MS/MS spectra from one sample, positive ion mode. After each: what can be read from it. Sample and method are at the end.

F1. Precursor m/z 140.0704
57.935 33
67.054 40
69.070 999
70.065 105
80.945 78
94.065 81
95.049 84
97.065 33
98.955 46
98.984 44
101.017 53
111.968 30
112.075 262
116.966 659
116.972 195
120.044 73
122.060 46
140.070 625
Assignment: The ion is C7H10NO2+. tR 8.0 min.
Peak assignments: 140.070: C7H10NO2+ precursor | 122.060: C7H8NO+ (loss of H2O) | 112.075: C6H10NO+ (loss of CO) | 95.049: C6H7O+ (loss of CH3NO) | 94.065: C6H8N+ (loss of CH2O2) | 70.065: C4H8N+ (loss of C3H2O2) | 69.070: C5H9+ (loss of C2HNO2)

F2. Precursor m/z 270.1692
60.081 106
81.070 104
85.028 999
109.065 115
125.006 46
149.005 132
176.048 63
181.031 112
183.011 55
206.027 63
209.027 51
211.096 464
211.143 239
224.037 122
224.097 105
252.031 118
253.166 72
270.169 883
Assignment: [M+H]+ of CAR 7:2, C14H23NO4 (rule-based lipid annotation). tR 8.0 min.
Peak assignments: 270.169: C14H24NO4+ precursor | 211.096: C11H15O4+ (loss of C3H9N) | 109.065: C7H9O+ | 85.028: C4H5O2+ | 81.070: C6H9+ | 60.081: C3H10N+

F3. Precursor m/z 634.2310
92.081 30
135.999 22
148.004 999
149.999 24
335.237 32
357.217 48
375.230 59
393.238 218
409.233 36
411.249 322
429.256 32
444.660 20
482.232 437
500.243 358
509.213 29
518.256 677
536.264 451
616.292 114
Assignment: Ion C26H45NNaO11S2+, likely [M+Na]+ of C26H45NO11S2; structure open. Class: Steroids and steroid derivatives. tR 8.0 min.
Peak assignments: 536.264: C26H43NNaO7S+ (loss of H2O4S) | 500.243: C25H40O8S+•

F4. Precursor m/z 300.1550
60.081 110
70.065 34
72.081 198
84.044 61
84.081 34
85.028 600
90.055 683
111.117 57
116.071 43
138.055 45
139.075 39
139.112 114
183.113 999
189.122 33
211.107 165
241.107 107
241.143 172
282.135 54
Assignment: Ion C13H22N3O5+, likely [M+H]+ of C13H21N3O5; structure open. tR 8.1 min.
Candidates for C13H21N3O5 [M+H]+, with the chance of each: 12% CC(NC(=O)C(NC(=O)C1CCC(=O)N1)C(C)C)C(=O)O (in silico) | 5% COC(=O)CNC(=O)C(NC(=O)C1CCC(=O)N1)C(C)C (in silico) | 83% other
Peak assignments: 241.107: C12H17O5+ (loss of CH5N3) | 211.107: C10H15N2O3+ (loss of C3H7NO2) | 183.113: C9H15N2O2+ | 139.112: C9H15O+ | 138.055: C7H8NO2+ | 116.071: C5H10NO2+ | 111.117: C8H15+ | 90.055: C3H8NO2+ | 85.028: C4H5O2+ | 84.044: C4H6NO+ | 72.081: C4H10N+ | 60.081: C3H10N+

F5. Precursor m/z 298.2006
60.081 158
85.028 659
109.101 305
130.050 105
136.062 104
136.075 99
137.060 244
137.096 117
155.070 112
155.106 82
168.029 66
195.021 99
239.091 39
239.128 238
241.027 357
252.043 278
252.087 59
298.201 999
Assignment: CAR 9:2, C16H27NO4, [M+H]+; acylcarnitine by its class-specific fragments. tR 8.0 min.
Peak assignments: 298.201: C16H28NO4+ precursor | 239.128: C13H19O4+ (loss of C3H9N) | 155.106: C9H15O2+ | 155.070: C8H11O3+ | 137.096: C9H13O+ | 137.060: C8H9O2+ | 136.075: C8H10NO+ | 130.050: C5H8NO3+ | 109.101: C8H13+ | 85.028: C4H5O2+ | 60.081: C3H10N+

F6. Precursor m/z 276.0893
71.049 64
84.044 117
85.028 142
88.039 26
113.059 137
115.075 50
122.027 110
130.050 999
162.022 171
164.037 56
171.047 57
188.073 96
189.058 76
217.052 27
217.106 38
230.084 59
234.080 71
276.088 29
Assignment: Ion C11H18NO5S+, likely [M+H]+ of C11H17NO5S; structure open. Class: Carboxylic acids and derivatives. tR 8.0 min.
Peak assignments: 276.088: C11H18NO5S+ precursor | 234.080: C9H16NO4S+ (loss of C2H2O) | 230.084: C10H16NO3S+ (loss of CH2O2) | 189.058: C8H13O3S+ (loss of C3H5NO2) | 188.073: C8H14NO2S+ (loss of C3H4O3) | 171.047: C8H11O2S+ | 164.037: C5H10NO3S+ | 162.022: C5H8NO3S+ | 130.050: C5H8NO3+ | 122.027: C3H8NO2S+ | 115.075: C6H11O2+ | 113.059: C6H9O2+ | 85.028: C4H5O2+ | 84.044: C4H6NO+ | 71.049: C4H7O+

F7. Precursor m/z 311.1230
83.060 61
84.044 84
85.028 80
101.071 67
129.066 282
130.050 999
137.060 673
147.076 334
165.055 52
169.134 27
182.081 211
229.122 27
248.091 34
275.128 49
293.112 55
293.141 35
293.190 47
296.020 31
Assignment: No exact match. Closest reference: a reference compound, NC(=O)CCC(NC(=O)CCc1ccccc1)C(=O)O ([M+H]+ 279.1339), shifted by +31.9898 (+O2). (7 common, 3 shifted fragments) Likely C14H18N2O6, observed as [M+H]+. Reads as two more oxygens. The link is tentative. tR 8.0 min.
Peak assignments: 293.112: C14H17N2O5+ (loss of H2O) | 182.081: C9H12NO3+ | 165.055: C9H9O3+ | 147.076: C5H11N2O3+ | 137.060: C8H9O2+ | 130.050: C5H8NO3+ | 129.066: C5H9N2O2+ | 101.071: C4H9N2O+ | 84.044: C4H6NO+ | 83.060: C4H7N2+

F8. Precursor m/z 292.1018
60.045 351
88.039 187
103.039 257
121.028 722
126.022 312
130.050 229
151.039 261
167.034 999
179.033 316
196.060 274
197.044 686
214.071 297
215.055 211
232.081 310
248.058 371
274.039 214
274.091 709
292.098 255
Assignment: The ion is C11H18NO8+. tR 8.0 min.
Peak assignments: 274.091: C11H16NO7+ (loss of H2O) | 232.081: C9H14NO6+ (loss of C2H4O2) | 215.055: C9H11O6+ (loss of C2H7NO2) | 214.071: C9H12NO5+ (loss of C2H6O3) | 197.044: C9H9O5+ (loss of C2H9NO3) | 196.060: C9H10NO4+ (loss of C2H8O4) | 179.033: C9H7O4+ | 167.034: C8H7O4+ | 151.039: C8H7O3+ | 130.050: C5H8NO3+ | 121.028: C7H5O2+ | 103.039: C4H7O3+ | 88.039: C3H6NO2+ | 60.045: C2H6NO+

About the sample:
Source: Homo sapiens
This injection: method: LC-MS/MS positive, data-dependent MS2 setting IE2; material: meconium
Title: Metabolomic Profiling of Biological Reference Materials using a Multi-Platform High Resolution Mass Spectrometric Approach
